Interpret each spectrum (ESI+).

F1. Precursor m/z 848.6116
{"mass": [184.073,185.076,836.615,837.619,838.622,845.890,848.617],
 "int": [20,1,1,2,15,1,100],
 "annotation": ["C5H15NO4P+","","","","","","C49H87NO8P+ precursor"]}
Best ion formula, uncertain: C49H87NO8P+. Confidence 0.50. RT 429 s.

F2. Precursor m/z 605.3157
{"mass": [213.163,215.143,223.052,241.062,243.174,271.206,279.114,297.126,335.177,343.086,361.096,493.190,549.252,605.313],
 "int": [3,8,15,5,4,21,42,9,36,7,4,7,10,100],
 "annotation": ["C16H21+","C15H19O+","C11H12O3P+","","C17H23O+","C19H27O+","C15H20O3P+","","C19H28O3P+","","","","","C33H51O6P2+ precursor"]}
Tentative: Bis (2,4-di-tert-butylphenyl) pentaerythritol diphosphite (C33H50O6P2, [M+H]+), CC(C)(C)c1ccc(OP2OCC3(CO2)COP(Oc2ccc(C(C)(C)C)cc2C(C)(C)C)OC3)c(C(C)(C)C)c1, or a close isomer. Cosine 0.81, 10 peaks. RT 440 s.

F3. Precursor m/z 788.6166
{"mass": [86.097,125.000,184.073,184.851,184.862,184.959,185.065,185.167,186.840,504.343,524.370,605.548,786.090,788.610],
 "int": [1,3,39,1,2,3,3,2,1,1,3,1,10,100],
 "annotation": ["","C2H6O4P+","C5H15NO4P+","","","","","","","","C26H55NO7P+","","","C44H87NO8P+ precursor"]}
Fragments are those of a phosphatidylcholine. Mass fits PC 36:1, C44H86NO8P, as [M+H]+. RT 441 s.

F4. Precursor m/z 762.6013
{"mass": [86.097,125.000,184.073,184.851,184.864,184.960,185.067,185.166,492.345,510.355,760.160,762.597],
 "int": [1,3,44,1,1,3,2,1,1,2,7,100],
 "annotation": ["","C2H6O4P+","C5H15NO4P+","","","","","","","","","C42H85NO8P+ precursor"]}
Level 3: PC 34:0 | C42H84NO8P | [M+H]+. RT 435 s.

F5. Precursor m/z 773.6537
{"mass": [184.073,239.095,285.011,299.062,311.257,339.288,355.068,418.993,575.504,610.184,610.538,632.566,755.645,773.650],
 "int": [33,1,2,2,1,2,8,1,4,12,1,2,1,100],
 "annotation": ["C5H15NO4P+","","","","C19H35O3+","C21H39O3+","","","","","","","","C44H90N2O6P+ precursor"]}
Lipid: SM 39:1;O2 (C44H89N2O6P, [M+H]+). Sum composition; the individual chains are not resolved. RT 455 s.

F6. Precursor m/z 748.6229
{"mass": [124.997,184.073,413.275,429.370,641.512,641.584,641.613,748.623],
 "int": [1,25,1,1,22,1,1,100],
 "annotation": ["","C5H15NO4P+","","","","","","C42H87NO7P+ precursor"]}
ether phosphatidylcholine; PC O-34:0; C42H86NO7P; [M+H]+. RT 466 s.

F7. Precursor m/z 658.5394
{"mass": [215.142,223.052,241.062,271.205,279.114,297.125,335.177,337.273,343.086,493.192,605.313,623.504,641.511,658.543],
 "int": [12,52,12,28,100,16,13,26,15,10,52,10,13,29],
 "annotation": ["C15H19O+","","","C19H27O+","","","","C21H37O3+","","","","C41H67O4+ loss of H2O + NH3","C41H69O5+ loss of NH3","C41H72NO5+ precursor"]}
Lipid: DG 18:2_20:4 (C41H68O5, [M+NH4]+). RT 440 s.

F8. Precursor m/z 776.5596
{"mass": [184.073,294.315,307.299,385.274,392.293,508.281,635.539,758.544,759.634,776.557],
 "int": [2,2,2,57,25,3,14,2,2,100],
 "annotation": ["","","","","","C27H43NO6P+","C43H71O3+ loss of C2H8NO4P","","","C45H79NO7P+ precursor"]}
The ion is C45H79NO7P+. Likely class: Glycerophospholipids. Confidence 1.00. RT 434 s.

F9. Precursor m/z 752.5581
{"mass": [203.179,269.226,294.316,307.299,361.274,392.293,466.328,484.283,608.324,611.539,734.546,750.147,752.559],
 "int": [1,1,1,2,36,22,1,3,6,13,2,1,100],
 "annotation": ["","","","C21H39O+","C23H37O3+","","","C25H43NO6P+","","C41H71O3+ loss of C2H8NO4P","C43H77NO6P+ loss of H2O","","C43H79NO7P+ precursor"]}
[M+H]+ of PE O-38:5, C43H78NO7P. Confidence 0.99. RT 442 s.

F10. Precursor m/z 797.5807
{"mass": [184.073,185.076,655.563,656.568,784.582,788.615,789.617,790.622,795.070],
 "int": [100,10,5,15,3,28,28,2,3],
 "annotation": ["C5H15NO4P+","","","","","","","",""]}
The ion is C44H82N2O8P+. Likely class: Glycerophospholipids. Confidence 0.92. RT 443 s.

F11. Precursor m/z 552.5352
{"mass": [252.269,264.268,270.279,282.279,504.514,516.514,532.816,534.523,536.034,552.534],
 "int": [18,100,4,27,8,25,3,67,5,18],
 "annotation": ["C17H34N+","C18H34N+","C17H36NO+","C18H36NO+","C34H66NO+ loss of CH4O2","C35H66NO+ loss of 2 H2O","","C35H68NO2+ loss of H2O","","C35H70NO3+ precursor"]}
[M+H]+ of Cer 18:1;O2/17:0, C35H69NO3 (rule-based lipid annotation). Double-bond positions are not determined. RT 430 s.

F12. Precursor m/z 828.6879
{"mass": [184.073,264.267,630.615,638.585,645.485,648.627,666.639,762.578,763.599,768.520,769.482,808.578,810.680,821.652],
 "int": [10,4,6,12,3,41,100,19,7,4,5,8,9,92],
 "annotation": ["C9H12O4+•","","C42H80NO2+ loss of C6H14O7","","","C42H82NO3+ loss of C6H12O6","C42H84NO4+ loss of C6H10O5","","","","","","C48H92NO8+ loss of H2O",""]}
[M+H-H2O]+ of HexCer 42:0;O4, C48H95NO10. Confidence 0.94. RT 465 s.

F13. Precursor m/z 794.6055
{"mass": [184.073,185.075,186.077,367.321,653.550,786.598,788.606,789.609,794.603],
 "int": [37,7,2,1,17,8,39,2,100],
 "annotation": ["C5H15NO4P+","","","","","","","","C46H85NO7P+ precursor"]}
ether phosphatidylcholine; PC O-38:5; C46H84NO7P; [M+H]+. RT 426 s.

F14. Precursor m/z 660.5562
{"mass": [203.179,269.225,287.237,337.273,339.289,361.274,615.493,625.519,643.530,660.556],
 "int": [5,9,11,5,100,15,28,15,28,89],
 "annotation": ["C15H23+","C20H29+","C20H31O+","C21H37O3+","C21H39O3+","C23H37O3+","","C41H69O4+ loss of H2O + NH3","C41H71O5+ loss of NH3","C41H74NO5+ precursor"]}
Head-group and chain ions give diacylglycerol: DG 18:1_20:4, C41H70O5, [M+NH4]+. Double-bond positions are not determined. RT 461 s.

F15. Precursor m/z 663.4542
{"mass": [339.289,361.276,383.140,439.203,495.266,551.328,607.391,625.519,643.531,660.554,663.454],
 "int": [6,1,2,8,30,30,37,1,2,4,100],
 "annotation": ["","","C22H24O4P+","C26H32O4P+","C30H40O4P+ loss of C12H24","C34H48O4P+ loss of C8H16","C38H56O4P+ loss of C4H8","","","","C42H64O4P+ precursor"]}
Putatively Tris(2,4-di-tert-butylphenyl)phosphate (C42H63O4P, [M+H]+): c1(C(C)(C)C)cc(C(C)(C)C)ccc1OP(=O)(Oc1ccc(C(C)(C)C)cc1C(C)(C)C)Oc1ccc(C(C)(C)C)cc1C(C)(C)C. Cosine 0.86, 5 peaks. RT 461 s.

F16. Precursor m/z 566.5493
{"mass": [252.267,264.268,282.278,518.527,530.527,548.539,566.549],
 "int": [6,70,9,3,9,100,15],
 "annotation": ["C17H34N+","C18H34N+","C18H36NO+","","C36H68NO+ loss of 2 H2O","C36H70NO2+ loss of H2O","C36H72NO3+ precursor"]}
Lipid: Cer 18:1;O2/18:0 (C36H71NO3, [M+H]+). RT 450 s.

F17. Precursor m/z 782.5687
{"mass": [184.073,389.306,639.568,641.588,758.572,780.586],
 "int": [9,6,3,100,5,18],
 "annotation": ["C5H15NO4P+","C25H41O3+","","C43H77O3+ loss of CH4NO5P","",""]}
The ion is C44H81NO8P+. Likely class: Glycerophospholipids. Confidence 0.91. RT 467 s.

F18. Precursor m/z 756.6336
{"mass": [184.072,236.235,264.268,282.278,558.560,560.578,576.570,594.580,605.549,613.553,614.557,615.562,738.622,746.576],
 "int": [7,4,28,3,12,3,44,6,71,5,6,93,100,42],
 "annotation": ["","","C18H34N+","","C38H72NO+ loss of C6H14O7","","C38H74NO2+ loss of C6H12O6","C38H76NO3+ loss of C6H10O5","C39H73O4+ loss of C5H13NO4","C41H73O3+ loss of C3H13NO5","","","C44H84NO7+ loss of H2O",""]}
C44H86NO8+; most likely C44H85NO8 as [M+H]+. No structure assigned. Likely class: Sphingolipids. Confidence 0.93. RT 448 s.

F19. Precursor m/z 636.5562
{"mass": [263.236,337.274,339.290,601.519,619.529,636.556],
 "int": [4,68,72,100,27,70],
 "annotation": ["","C21H37O3+","C21H39O3+","C39H69O4+ loss of H2O + NH3","C39H71O5+ loss of NH3","C39H74NO5+ precursor"]}
Fragments are those of a diacylglycerol. Mass fits DG 18:1_18:2, C39H70O5, as [M+NH4]+. Chain lengths come from the fragments; sn-positions and double-bond positions are open. RT 463 s.

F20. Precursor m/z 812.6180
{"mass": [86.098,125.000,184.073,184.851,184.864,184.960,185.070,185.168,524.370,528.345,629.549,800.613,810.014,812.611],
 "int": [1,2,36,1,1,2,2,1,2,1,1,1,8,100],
 "annotation": ["","C2H6O4P+","C5H15NO4P+","","","","","","C26H55NO7P+","","","","","C46H87NO8P+ precursor"]}
Lipid: PC 38:3 (C46H86NO8P, [M+H]+). RT 431 s.

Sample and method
Sample origin: Mus musculus
Material: plasma
Time: 10 months
Treatment: maternal control diet, no BPA
Project: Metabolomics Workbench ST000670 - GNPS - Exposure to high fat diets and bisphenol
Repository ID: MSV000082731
